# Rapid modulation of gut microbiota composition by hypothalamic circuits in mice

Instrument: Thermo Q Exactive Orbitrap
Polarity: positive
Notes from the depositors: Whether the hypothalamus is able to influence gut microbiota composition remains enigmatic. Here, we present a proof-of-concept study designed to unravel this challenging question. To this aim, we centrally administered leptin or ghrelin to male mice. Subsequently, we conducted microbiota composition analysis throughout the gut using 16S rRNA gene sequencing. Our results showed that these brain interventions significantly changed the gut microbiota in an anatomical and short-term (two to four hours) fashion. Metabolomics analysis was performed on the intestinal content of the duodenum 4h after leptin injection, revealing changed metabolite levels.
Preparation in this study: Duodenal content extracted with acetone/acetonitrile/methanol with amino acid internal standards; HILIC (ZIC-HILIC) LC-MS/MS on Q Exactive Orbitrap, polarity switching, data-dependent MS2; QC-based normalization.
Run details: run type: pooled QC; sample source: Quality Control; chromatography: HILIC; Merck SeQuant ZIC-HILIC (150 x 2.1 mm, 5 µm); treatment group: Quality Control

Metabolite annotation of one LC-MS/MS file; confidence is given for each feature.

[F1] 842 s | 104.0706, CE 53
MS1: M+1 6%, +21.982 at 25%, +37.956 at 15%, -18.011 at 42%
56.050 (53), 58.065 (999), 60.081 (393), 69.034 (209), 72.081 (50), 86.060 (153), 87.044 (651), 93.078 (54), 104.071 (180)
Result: Likely formula C4H9NO2 ([M+H]+, ion C4H10NO2+). Estimated probability 0.88.
Peak assignments: m/z 56.050 C3H6N+ (loss of CH4O2); m/z 58.065 C3H8N+ (loss of CH2O2); m/z 60.081 C3H10N+ (loss of CO2); m/z 69.034 C4H5O+ (loss of H2O + NH3); m/z 86.060 C4H8NO+ (loss of H2O); m/z 87.044 C4H7O2+ (loss of NH3); m/z 104.071 C4H10NO2+ precursor

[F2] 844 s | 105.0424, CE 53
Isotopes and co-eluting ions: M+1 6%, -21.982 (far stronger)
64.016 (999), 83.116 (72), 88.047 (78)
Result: Ion formula C4H6N2Na+; adduct and structure open. Another ion of the same compound would help confirm this. Estimated probability 0.98.
Peak assignments: m/z 64.016 C2H3NNa+ (loss of C2H3N)

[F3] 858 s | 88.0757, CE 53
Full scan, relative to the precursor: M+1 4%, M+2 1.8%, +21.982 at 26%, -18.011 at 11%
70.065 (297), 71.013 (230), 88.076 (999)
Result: Likely formula C4H9NO ([M+H]+, ion C4H10NO+). Estimated probability 0.93.
Chance of each structure for C4H9NO [M+H]+: 2-(1-Aziridinyl)ethanol, OCCN1CC1: 0.15; pyrrolidin-3-ol, OC1CCNC1: 0.06; Morpholine, C1COCCN1: 0.06; 3-aminobutan-2-one, CC(=O)C(C)N: 0.04; other: 0.69
Peak assignments: m/z 70.065 C4H8N+ (loss of H2O); m/z 88.076 C4H10NO+ precursor

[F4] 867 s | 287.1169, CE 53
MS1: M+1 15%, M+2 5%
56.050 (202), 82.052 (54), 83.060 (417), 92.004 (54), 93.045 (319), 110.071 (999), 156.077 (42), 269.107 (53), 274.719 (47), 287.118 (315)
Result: Likely formula C11H18N4O3S ([M+H]+, ion C11H19N4O3S+). Class: Carboxylic acids and derivatives. Estimated probability 0.96.
Chance of each structure for C11H18N4O3S [M+H]+: Histidylmethionine, CSCCC(NC(=O)C(N)Cc1c[nH]cn1)C(=O)O: 0.30; methionylhistidine, CSCCC(N)C(=O)NC(Cc1cnc[nH]1)C(=O)O: 0.05; other: 0.65
Peak assignments: m/z 56.050 C3H6N+; m/z 83.060 C4H7N2+; m/z 93.045 C5H5N2+; m/z 110.071 C5H8N3+; m/z 156.077 C6H10N3O2+; m/z 269.107 C11H17N4O2S+ (loss of H2O); m/z 287.118 C11H19N4O3S+ precursor

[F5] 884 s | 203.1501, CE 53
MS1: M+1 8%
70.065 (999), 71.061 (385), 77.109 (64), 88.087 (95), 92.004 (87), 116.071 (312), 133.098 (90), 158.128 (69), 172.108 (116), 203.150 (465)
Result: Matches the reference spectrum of Symmetric dimethylarginine. Formula C8H18N4O2, ion [M+H]+, structure CN=C(NC)NCCCC(N)C(=O)O. The spectrum does not separate it from N,N-dimethylarginine (CN(C)C(=N)NCCCC(N)C(=O)O). (Organic acids and derivatives / Carboxylic acids and derivatives).
Peak assignments: m/z 70.065 C4H8N+; m/z 71.061 C3H7N2+; m/z 88.087 C3H10N3+; m/z 116.071 C5H10NO2+ (loss of C3H9N3); m/z 133.098 C5H13N2O2+ (loss of C3H6N2); m/z 158.128 C7H16N3O+ (loss of CH3NO); m/z 172.108 C7H14N3O2+ (loss of CH5N); m/z 203.150 C8H19N4O2+ precursor

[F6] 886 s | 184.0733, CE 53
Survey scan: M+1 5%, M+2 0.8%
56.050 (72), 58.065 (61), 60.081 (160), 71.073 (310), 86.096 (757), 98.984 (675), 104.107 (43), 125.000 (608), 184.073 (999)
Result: Ion formula C5H15NO4P+; adduct and structure open. Estimated probability 1.00.
Peak assignments: m/z 56.050 C3H6N+; m/z 58.065 C3H8N+; m/z 60.081 C3H10N+; m/z 86.096 C5H12N+ (loss of H3PO4); m/z 98.984 H4O4P+ (loss of C5H11N); m/z 104.107 C5H14NO+ (loss of HPO3); m/z 125.000 C2H6O4P+ (loss of C3H9N); m/z 184.073 C5H15NO4P+ precursor

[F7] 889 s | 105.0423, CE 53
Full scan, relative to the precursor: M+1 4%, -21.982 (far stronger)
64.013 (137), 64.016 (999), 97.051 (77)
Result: Ion formula C4H6N2Na+; adduct and structure open. Another ion of the same compound would help confirm this. Estimated probability 0.98.
Peak assignments: m/z 64.016 C2H3NNa+ (loss of C2H3N)

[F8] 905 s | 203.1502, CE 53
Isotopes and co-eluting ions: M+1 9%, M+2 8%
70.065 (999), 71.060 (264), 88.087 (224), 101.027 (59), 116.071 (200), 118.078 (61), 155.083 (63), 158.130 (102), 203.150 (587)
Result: Likely formula C8H18N4O2 ([M+H]+, ion C8H19N4O2+). Class: Carboxylic acids and derivatives. Estimated probability 0.96.
Peak assignments: m/z 70.065 C4H8N+; m/z 71.060 C3H7N2+; m/z 88.087 C3H10N3+; m/z 116.071 C5H10NO2+ (loss of C3H9N3); m/z 158.130 C7H16N3O+ (loss of CH3NO); m/z 203.150 C8H19N4O2+ precursor

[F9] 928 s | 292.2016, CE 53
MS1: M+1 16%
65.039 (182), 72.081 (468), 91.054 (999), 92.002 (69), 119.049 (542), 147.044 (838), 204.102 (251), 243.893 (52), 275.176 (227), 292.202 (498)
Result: Likely formula C16H25N3O2 ([M+H]+, ion C16H26N3O2+). Estimated probability 0.93.
Chance of each structure for C16H25N3O2 [M+H]+: NCCCCNCCCNC(=O)C=Cc1ccc(O)cc1 (in silico): 0.19; p-Coumaroyl spermidine, NCCCNCCCCNC(=O)C=Cc1ccc(O)cc1: 0.13; other: 0.68
Peak assignments: m/z 65.039 C5H5+; m/z 72.081 C4H10N+; m/z 91.054 C7H7+; m/z 119.049 C8H7O+; m/z 147.044 C9H7O2+; m/z 204.102 C12H14NO2+ (loss of C4H12N2); m/z 275.176 C16H23N2O2+ (loss of NH3); m/z 292.202 C16H26N3O2+ precursor

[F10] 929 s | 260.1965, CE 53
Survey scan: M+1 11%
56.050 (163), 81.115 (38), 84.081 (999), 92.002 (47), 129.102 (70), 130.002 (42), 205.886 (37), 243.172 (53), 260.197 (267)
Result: Likely formula C12H25N3O3 ([M+H]+, ion C12H26N3O3+). Class: Carboxylic acids and derivatives. Estimated probability 0.97.
Peak assignments: m/z 56.050 C3H6N+; m/z 84.081 C5H10N+; m/z 129.102 C6H13N2O+; m/z 260.197 C12H26N3O3+ precursor

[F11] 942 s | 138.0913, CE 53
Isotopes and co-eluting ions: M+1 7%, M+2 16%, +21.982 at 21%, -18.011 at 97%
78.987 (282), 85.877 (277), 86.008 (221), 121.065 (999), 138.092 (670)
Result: Ion formula C8H12NO+; adduct and structure open. Estimated probability 1.00.
Peak assignments: m/z 121.065 C8H9O+ (loss of NH3); m/z 138.092 C8H12NO+ precursor

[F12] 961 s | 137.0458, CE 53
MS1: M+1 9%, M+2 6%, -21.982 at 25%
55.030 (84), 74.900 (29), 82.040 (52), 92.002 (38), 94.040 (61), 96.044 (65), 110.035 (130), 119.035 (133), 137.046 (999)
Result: [M+H]+ of Hypoxanthine (C5H4N4O); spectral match. O=c1[nH]cnc2[nH]cnc12 No standard was run, so an isomer is possible. (Imidazopyrimidines).
Peak assignments: m/z 55.030 C2H3N2+ (loss of C3H2N2O); m/z 82.040 C3H4N3+ (loss of C2HNO); m/z 94.040 C4H4N3+ (loss of HNCO); m/z 110.035 C4H4N3O+ (loss of HCN); m/z 119.035 C5H3N4+ (loss of H2O); m/z 137.046 C5H5N4O+ precursor

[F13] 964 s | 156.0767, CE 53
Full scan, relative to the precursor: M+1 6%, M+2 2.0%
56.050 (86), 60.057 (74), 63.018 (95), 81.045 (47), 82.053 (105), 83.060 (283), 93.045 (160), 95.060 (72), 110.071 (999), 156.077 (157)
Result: C6H9N3O2, seen as [M+H]+. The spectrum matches histidine, NC(Cc1cnc[nH]1)C(=O)O (MSI level 2). A positional isomer or stereoisomer could give the same spectrum. Class: Organic acids and derivatives > Carboxylic acids and derivatives.
Peak assignments: m/z 56.050 C3H6N+; m/z 81.045 C4H5N2+ (loss of C2H5NO2); m/z 83.060 C4H7N2+ (loss of C2H3NO2); m/z 93.045 C5H5N2+ (loss of CH5NO2); m/z 95.060 C5H7N2+ (loss of CH3NO2); m/z 110.071 C5H8N3+ histidine immonium; m/z 156.077 C6H10N3O2+ precursor

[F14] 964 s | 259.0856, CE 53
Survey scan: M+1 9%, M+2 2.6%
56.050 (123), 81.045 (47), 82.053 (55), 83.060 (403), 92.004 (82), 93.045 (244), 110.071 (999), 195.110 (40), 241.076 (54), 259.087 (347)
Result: Likely formula C9H14N4O3S ([M+H]+, ion C9H15N4O3S+). Class: Carboxylic acids and derivatives. Estimated probability 1.00.
Chance of each structure for C9H14N4O3S [M+H]+: Histidinyl-Cysteine, NC(Cc1c[nH]cn1)C(=O)NC(CS)C(=O)O: 0.25; other: 0.75
Peak assignments: m/z 56.050 C3H6N+; m/z 81.045 C4H5N2+; m/z 83.060 C4H7N2+; m/z 93.045 C5H5N2+; m/z 110.071 C5H8N3+; m/z 241.076 C9H13N4O2S+ (loss of H2O); m/z 259.087 C9H15N4O3S+ precursor

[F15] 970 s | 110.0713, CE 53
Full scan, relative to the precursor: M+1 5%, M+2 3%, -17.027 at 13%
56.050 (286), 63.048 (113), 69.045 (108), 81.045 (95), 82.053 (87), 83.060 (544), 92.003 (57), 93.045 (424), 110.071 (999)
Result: Ion formula C5H8N3+; adduct and structure open. Estimated probability 1.00.
Peak assignments: m/z 56.050 C3H6N+ (loss of C2H2N2); m/z 69.045 C3H5N2+ (loss of C2H3N); m/z 81.045 C4H5N2+ (loss of CH3N); m/z 83.060 C4H7N2+ (loss of HCN); m/z 93.045 C5H5N2+ (loss of NH3); m/z 110.071 C5H8N3+ precursor

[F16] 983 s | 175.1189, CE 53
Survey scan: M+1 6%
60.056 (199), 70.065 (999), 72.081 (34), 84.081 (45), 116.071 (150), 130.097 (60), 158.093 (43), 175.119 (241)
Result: Level 2: Arginine | C6H14N4O2 | [M+H]+ | NC(N)=NCCCC(N)C(=O)O Regioisomers cannot be ruled out by MS2. Belongs to Carboxylic acids and derivatives.
Peak assignments: m/z 70.065 C4H8N+; m/z 72.081 C4H10N+; m/z 116.071 C5H10NO2+ (loss of CH5N3); m/z 130.097 C5H12N3O+ (loss of CH3NO); m/z 158.093 C6H12N3O2+ (loss of NH3); m/z 175.119 C6H15N4O2+ precursor

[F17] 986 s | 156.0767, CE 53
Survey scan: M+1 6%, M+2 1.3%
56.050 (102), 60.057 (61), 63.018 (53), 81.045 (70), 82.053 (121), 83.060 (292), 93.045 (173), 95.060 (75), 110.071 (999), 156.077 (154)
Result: Putatively histidine (C6H9N3O2, [M+H]+): NC(Cc1cnc[nH]1)C(=O)O. Class: Carboxylic acids and derivatives.
Peak assignments: m/z 56.050 C3H6N+; m/z 81.045 C4H5N2+ (loss of C2H5NO2); m/z 83.060 C4H7N2+ (loss of C2H3NO2); m/z 93.045 C5H5N2+ (loss of CH5NO2); m/z 95.060 C5H7N2+ (loss of CH3NO2); m/z 110.071 C5H8N3+ histidine immonium; m/z 156.077 C6H10N3O2+ precursor

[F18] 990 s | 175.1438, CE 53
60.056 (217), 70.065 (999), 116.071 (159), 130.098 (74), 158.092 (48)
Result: Ion formula C8H19N2O2+; adduct and structure open. Class: Carboxylic acids and derivatives. Estimated probability 1.00.
Peak assignments: m/z 70.065 C4H8N+; m/z 116.071 C5H10NO2+ (loss of C3H9N)

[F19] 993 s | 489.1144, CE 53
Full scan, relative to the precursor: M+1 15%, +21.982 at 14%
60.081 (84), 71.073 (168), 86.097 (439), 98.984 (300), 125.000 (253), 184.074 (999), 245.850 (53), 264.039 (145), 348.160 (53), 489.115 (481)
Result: Putatively Citicoline (C14H26N4O11P2, [M+H]+): c1(N)ccn(C2OC(COP(=O)(O)OP(=O)([O-])OCC[N+](C)(C)C)C(O)C2O)c(=O)n1. Compound class: Pyrimidine nucleotides.
Peak assignments: m/z 60.081 C3H10N+ protonated trimethylamine; m/z 86.097 C5H12N+; m/z 98.984 H4O4P+; m/z 125.000 C2H6O4P+; m/z 184.074 C5H15NO4P+ phosphocholine head group; m/z 264.039 C5H16NO7P2+; m/z 489.115 C14H27N4O11P2+ precursor

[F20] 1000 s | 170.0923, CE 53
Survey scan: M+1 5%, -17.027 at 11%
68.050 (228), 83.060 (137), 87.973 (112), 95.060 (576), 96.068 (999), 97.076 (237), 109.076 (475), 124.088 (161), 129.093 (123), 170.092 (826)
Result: Level 3: C7H11N3O2 | [M+H]+ | 3-methylhistidine or isomer | Cn1cncc1CC(N)C(=O)O Ambiguous: 1-Methyl-L-histidine (Cn1cnc(CC(N)C(=O)O)c1) fits too. Belongs to Organic acids and derivatives > Carboxylic acids and derivatives.
Peak assignments: m/z 68.050 C4H6N+; m/z 83.060 C4H7N2+ (loss of C3H5NO2); m/z 95.060 C5H7N2+ (loss of C2H5NO2); m/z 97.076 C5H9N2+ (loss of C2H3NO2); m/z 109.076 C6H9N2+ (loss of CH3NO2); m/z 170.092 C7H12N3O2+ precursor

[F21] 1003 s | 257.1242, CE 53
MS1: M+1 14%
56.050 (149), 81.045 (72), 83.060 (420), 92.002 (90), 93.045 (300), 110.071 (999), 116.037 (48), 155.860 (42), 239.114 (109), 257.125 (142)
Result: Likely formula C10H16N4O4 ([M+H]+, ion C10H17N4O4+). Class: Carboxylic acids and derivatives. Estimated probability 0.96.
Chance of each structure for C10H16N4O4 [M+H]+: Histidylthreonine, CC(O)C(NC(=O)C(N)Cc1c[nH]cn1)C(=O)O: 0.42; Thr-His, CC(O)C(N)C(=O)NC(Cc1cnc[nH]1)C(=O)O: 0.07; other: 0.51
Peak assignments: m/z 56.050 C3H6N+; m/z 81.045 C4H5N2+; m/z 83.060 C4H7N2+; m/z 93.045 C5H5N2+; m/z 110.071 C5H8N3+; m/z 239.114 C10H15N4O3+ (loss of H2O); m/z 257.125 C10H17N4O4+ precursor

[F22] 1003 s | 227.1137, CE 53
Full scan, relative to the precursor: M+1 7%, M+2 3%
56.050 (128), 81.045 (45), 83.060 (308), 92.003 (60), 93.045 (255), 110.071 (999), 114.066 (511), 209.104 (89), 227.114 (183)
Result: Level 3: related to the [M+H]+ ion of N-Acetyl-L-carnosine, CC(=O)NCCC(=O)NC(Cc1cnc[nH]1)C(=O)O, with -C2H2O (-42.0106 Da). That gives C9H14N4O3 ([M+H]+). Probably an acetyl group removed; the site is not known. The link is tentative.
Peak assignments: m/z 56.050 C3H6N+; m/z 81.045 C4H5N2+; m/z 83.060 C4H7N2+; m/z 93.045 C5H5N2+; m/z 110.071 C5H8N3+; m/z 114.066 C4H8N3O+; m/z 209.104 C9H13N4O2+ (loss of H2O); m/z 227.114 C9H15N4O3+ precursor

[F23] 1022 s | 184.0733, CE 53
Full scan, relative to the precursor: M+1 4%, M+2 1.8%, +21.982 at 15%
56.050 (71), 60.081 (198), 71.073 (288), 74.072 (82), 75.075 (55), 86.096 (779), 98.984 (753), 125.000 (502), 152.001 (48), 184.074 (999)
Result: Best structure, with high confidence: Phosphocholine, C[N+](C)(C)CCOP(=O)([O-])O (C5H15NO4P, [M]+). Estimated probability 0.95.
Chance of each structure for C5H14NO4P [M]+: Phosphocholine, C[N+](C)(C)CCOP(=O)([O-])O: 0.95; other: 0.05
Peak assignments: m/z 56.050 C3H6N+; m/z 60.081 C3H10N+ protonated trimethylamine; m/z 86.096 C5H12N+ (loss of H3PO4); m/z 98.984 H4O4P+ (loss of C5H11N); m/z 125.000 C2H6O4P+ (loss of C3H9N); m/z 184.074 C5H15NO4P+ precursor

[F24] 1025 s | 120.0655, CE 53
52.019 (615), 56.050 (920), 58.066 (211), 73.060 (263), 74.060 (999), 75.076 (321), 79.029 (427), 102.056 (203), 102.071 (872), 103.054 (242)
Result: Likely formula C4H9NO3 ([M+H]+, ion C4H10NO3+). Class: Carboxylic acids and derivatives. Estimated probability 1.00.
Chance of each structure for C4H9NO3 [M+H]+: threonine, CC(O)C(N)C(=O)O: 0.19; N-Methylserine, CNC(CO)C(=O)O: 0.05; O=C(O)CNCCO: 0.05; Homoserine, NC(CCO)C(=O)O: 0.04; 3-amino-3-hydroxy-2-methylpropanoic acid, CC(C(=O)O)C(N)O: 0.04; other: 0.63
Peak assignments: m/z 52.019 C3H2N+ (loss of CH8O3); m/z 56.050 C3H6N+ (loss of CH2O2 + H2O); m/z 58.066 C3H8N+ (loss of CH2O3); m/z 74.060 C3H8NO+ (loss of CH2O2)

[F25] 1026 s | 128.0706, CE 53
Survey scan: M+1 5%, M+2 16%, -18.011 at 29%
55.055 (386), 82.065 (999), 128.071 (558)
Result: Ion formula C6H10NO2+; adduct and structure open. Estimated probability 1.00.
Chance of each structure: O=C(O)C1=NCCCC1 as [M+H]+: 0.31; Isoguvacine, O=C(O)C1=CCNCC1 as [M+H]+: 0.07; O=C(O)C1CCC(O)CN1 as [M+H-H2O]+: 0.04; 4-Methylene-proline, C=C1CNC(C(=O)O)C1 as [M+H]+: 0.04; other: 0.54
Peak assignments: m/z 55.055 C4H7+ (loss of C2H3NO2); m/z 82.065 C5H8N+ (loss of CH2O2); m/z 128.071 C6H10NO2+ precursor

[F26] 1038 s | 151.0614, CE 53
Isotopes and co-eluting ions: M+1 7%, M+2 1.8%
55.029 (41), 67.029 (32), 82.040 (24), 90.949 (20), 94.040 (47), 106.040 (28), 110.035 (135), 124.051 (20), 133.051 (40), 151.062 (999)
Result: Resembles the [M+H]+ spectrum of Hypoxanthine (O=c1[nH]cnc2[nH]cnc12, m/z 137.0458); the precursor differs by +CH2. Likely C6H6N4O, observed as [M+H]+. Treat the relationship as a lead only.
Peak assignments: m/z 55.029 C2H3N2+ (loss of C4H4N2O); m/z 67.029 C3H3N2+ (loss of C3H4N2O); m/z 82.040 C3H4N3+ (loss of C3H3NO); m/z 94.040 C4H4N3+ (loss of C2H3NO); m/z 106.040 C5H4N3+ (loss of CH3NO); m/z 110.035 C4H4N3O+ (loss of C2H3N); m/z 124.051 C5H6N3O+ (loss of HCN); m/z 133.051 C6H5N4+ (loss of H2O); m/z 151.062 C6H7N4O+ precursor

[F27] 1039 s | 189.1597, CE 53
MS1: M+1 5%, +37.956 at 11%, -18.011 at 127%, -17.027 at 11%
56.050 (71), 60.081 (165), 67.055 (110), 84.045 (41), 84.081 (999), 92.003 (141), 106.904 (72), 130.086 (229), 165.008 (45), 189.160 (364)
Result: Neutral formula C9H20N2O2 ([M+H]+); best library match Nepsilon,nepsilon,nepsilon-trimethyllysine, SMILES C[N+](C)(C)CCCCC(N)C(=O)[O-]. Stereochemistry is not determined. (Organic acids and derivatives > Carboxylic acids and derivatives).
Peak assignments: m/z 56.050 C3H6N+; m/z 60.081 C3H10N+ protonated trimethylamine; m/z 67.055 C5H7+; m/z 84.081 C5H10N+; m/z 130.086 C6H12NO2+ (loss of C3H9N); m/z 189.160 C9H21N2O2+ precursor

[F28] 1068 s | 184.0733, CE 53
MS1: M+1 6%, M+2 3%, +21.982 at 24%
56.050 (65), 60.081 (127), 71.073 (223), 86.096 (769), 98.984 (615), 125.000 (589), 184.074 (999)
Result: Best structure, with high confidence: Phosphocholine, C[N+](C)(C)CCOP(=O)([O-])O (C5H15NO4P, [M]+). Estimated probability 0.96.
Chance of each structure for C5H14NO4P [M]+: Phosphocholine, C[N+](C)(C)CCOP(=O)([O-])O: 0.96; other: 0.04
Peak assignments: m/z 56.050 C3H6N+; m/z 60.081 C3H10N+ protonated trimethylamine; m/z 86.096 C5H12N+ (loss of H3PO4); m/z 98.984 H4O4P+ (loss of C5H11N); m/z 125.000 C2H6O4P+ (loss of C3H9N); m/z 184.074 C5H15NO4P+ precursor

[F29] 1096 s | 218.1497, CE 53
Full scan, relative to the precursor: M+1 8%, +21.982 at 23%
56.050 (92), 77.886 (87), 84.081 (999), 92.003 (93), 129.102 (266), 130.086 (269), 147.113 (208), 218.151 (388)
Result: Ion formula C9H20N3O3+; adduct and structure open. Class: Carboxylic acids and derivatives. Estimated probability 1.00.
Peak assignments: m/z 56.050 C3H6N+; m/z 84.081 C5H10N+; m/z 129.102 C6H13N2O+ (loss of C3H7NO2); m/z 130.086 C6H12NO2+ (loss of C3H8N2O); m/z 147.113 C6H15N2O2+ (loss of C3H5NO); m/z 218.151 C9H20N3O3+ precursor

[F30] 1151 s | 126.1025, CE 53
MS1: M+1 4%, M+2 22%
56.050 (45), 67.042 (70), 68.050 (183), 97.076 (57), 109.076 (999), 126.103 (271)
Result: Likely formula C6H11N3 ([M+H]+, ion C6H12N3+). Class: Organonitrogen compounds. Estimated probability 1.00.
Peak assignments: m/z 56.050 C3H6N+ (loss of C3H6N2); m/z 68.050 C4H6N+ (loss of C2H6N2); m/z 97.076 C5H9N2+ (loss of CH3N); m/z 109.076 C6H9N2+ (loss of NH3); m/z 126.103 C6H12N3+ precursor

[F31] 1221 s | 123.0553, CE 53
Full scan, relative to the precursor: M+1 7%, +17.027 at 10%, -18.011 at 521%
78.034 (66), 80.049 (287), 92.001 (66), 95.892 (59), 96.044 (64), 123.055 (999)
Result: Likely formula C6H6N2O ([M+H]+, ion C6H7N2O+). Estimated probability 0.82.
Chance of each structure for C6H6N2O [M+H]+: Nicotinamide, NC(=O)c1cccnc1: 0.42; Isonicotinamide, NC(=O)c1ccncc1: 0.09; other: 0.49
Peak assignments: m/z 78.034 C5H4N+ (loss of CH3NO); m/z 80.049 C5H6N+ (loss of HNCO); m/z 96.044 C5H6NO+ (loss of HCN); m/z 123.055 C6H7N2O+ precursor

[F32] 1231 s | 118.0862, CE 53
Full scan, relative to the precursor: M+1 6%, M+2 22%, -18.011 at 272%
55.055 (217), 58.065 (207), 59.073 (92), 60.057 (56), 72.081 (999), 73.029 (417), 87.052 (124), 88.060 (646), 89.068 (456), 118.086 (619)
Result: Ion formula C5H12NO2+; adduct and structure open. Class: Carboxylic acids and derivatives. Estimated probability 1.00.
Peak assignments: m/z 55.055 C4H7+ (loss of CH5NO2); m/z 58.065 C3H8N+ (loss of C2H4O2); m/z 72.081 C4H10N+ (loss of CH2O2); m/z 73.029 C3H5O2+ (loss of C2H7N); m/z 118.086 C5H12NO2+ precursor

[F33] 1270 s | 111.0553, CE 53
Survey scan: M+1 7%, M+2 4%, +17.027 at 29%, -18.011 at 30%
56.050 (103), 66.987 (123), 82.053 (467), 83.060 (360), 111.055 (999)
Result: Likely formula C5H6N2O ([M+H]+, ion C5H7N2O+). Estimated probability 0.91.
Chance of each structure for C5H6N2O [M+H]+: Imidazole-4-acetaldehyde, O=CCc1c[nH]cn1: 0.46; other: 0.54
Peak assignments: m/z 56.050 C3H6N+ (loss of C2HNO); m/z 83.060 C4H7N2+ (loss of CO); m/z 111.055 C5H7N2O+ precursor

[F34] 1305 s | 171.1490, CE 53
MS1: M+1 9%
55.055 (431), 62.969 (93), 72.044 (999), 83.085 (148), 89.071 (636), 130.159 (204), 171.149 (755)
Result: Likely formula C9H18N2O ([M+H]+, ion C9H19N2O+). Estimated probability 0.93.
Chance of each structure for C9H18N2O [M+H]+: 3-Cyclohexyl-1,1-dimethylurea, CN(C)C(=O)NC1CCCCC1: 0.44; other: 0.56
Peak assignments: m/z 55.055 C4H7+; m/z 72.044 C3H6NO+ (loss of C6H13N); m/z 83.085 C6H11+ (loss of C3H8N2O); m/z 89.071 C3H9N2O+ (loss of C6H10); m/z 171.149 C9H19N2O+ precursor

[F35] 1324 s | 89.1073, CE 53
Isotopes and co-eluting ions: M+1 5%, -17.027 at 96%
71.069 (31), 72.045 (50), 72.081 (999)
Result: Best structure, with high confidence: Putrescine, NCCCCN (C4H12N2, [M+H]+). Class: Organonitrogen compounds. Estimated probability 0.91.
Chance of each structure for C4H12N2 [M+H]+: Putrescine, NCCCCN: 0.91; other: 0.09
Peak assignments: m/z 72.081 C4H10N+ (loss of NH3)

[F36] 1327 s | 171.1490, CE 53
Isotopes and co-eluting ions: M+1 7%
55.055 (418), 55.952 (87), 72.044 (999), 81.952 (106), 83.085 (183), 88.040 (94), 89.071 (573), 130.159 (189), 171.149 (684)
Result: Likely formula C9H18N2O ([M+H]+, ion C9H19N2O+). Estimated probability 0.92.
Chance of each structure for C9H18N2O [M+H]+: 3-Cyclohexyl-1,1-dimethylurea, CN(C)C(=O)NC1CCCCC1: 0.44; other: 0.56
Peak assignments: m/z 55.055 C4H7+; m/z 72.044 C3H6NO+ (loss of C6H13N); m/z 83.085 C6H11+ (loss of C3H8N2O); m/z 89.071 C3H9N2O+ (loss of C6H10); m/z 171.149 C9H19N2O+ precursor

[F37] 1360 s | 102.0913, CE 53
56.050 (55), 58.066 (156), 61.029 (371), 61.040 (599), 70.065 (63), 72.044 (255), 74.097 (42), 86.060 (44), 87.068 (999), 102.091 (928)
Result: Ion formula C5H12NO+; adduct and structure open. Estimated probability 0.96.
Peak assignments: m/z 56.050 C3H6N+ (loss of C2H6O); m/z 58.066 C3H8N+ (loss of C2H4O); m/z 70.065 C4H8N+ (loss of CH4O); m/z 72.044 C3H6NO+ (loss of C2H6); m/z 74.097 C4H12N+ (loss of CO); m/z 86.060 C4H8NO+ (loss of CH4); m/z 102.091 C5H12NO+ precursor

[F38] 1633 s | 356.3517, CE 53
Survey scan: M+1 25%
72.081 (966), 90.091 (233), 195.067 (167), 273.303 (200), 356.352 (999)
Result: Ion formula C22H46NO2+; adduct and structure open. Estimated probability 0.97.
Chance of each structure for C22H45NO2 [M+H]+: 2-(dimethylamino)ethyl octadecanoate, CCCCCCCCCCCCCCCCCC(=O)OCCN(C)C: 0.22; other: 0.78
Peak assignments: m/z 72.081 C4H10N+; m/z 90.091 C4H12NO+; m/z 356.352 C22H46NO2+ precursor

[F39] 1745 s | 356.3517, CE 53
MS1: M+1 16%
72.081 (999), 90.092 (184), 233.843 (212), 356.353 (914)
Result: Ion formula C22H46NO2+; adduct and structure open. Estimated probability 0.92.
Chance of each structure for C22H45NO2 [M+H]+: 2-(dimethylamino)ethyl octadecanoate, CCCCCCCCCCCCCCCCCC(=O)OCCN(C)C: 0.22; 4-aminobutyl octadecanoate, CCCCCCCCCCCCCCCCCC(=O)OCCCCN: 0.03; other: 0.75
Peak assignments: m/z 72.081 C4H10N+; m/z 90.092 C4H12NO+; m/z 356.353 C22H46NO2+ precursor

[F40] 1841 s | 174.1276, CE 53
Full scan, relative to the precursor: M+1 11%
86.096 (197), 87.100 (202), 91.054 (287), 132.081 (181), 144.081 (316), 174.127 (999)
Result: Ion formula C12H16N+; adduct and structure open. Estimated probability 0.96.
Chance of each structure for C12H17NO [M+H-H2O]+: Pentedrone, CCCC(NC)C(=O)c1ccccc1: 0.14; other: 0.86
Peak assignments: m/z 86.096 C5H12N+ (loss of C7H4); m/z 91.054 C7H7+ (loss of C5H9N); m/z 132.081 C9H10N+ (loss of C3H6); m/z 144.081 C10H10N+ (loss of C2H6); m/z 174.127 C12H16N+ precursor

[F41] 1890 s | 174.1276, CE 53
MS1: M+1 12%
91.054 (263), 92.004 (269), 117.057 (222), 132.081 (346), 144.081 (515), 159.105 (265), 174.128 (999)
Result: Ion formula C12H16N+; adduct and structure open. Estimated probability 1.00.
Peak assignments: m/z 91.054 C7H7+ (loss of C5H9N); m/z 117.057 C8H7N+•; m/z 132.081 C9H10N+ (loss of C3H6); m/z 144.081 C10H10N+ (loss of C2H6); m/z 159.105 C11H13N+•; m/z 174.128 C12H16N+ precursor
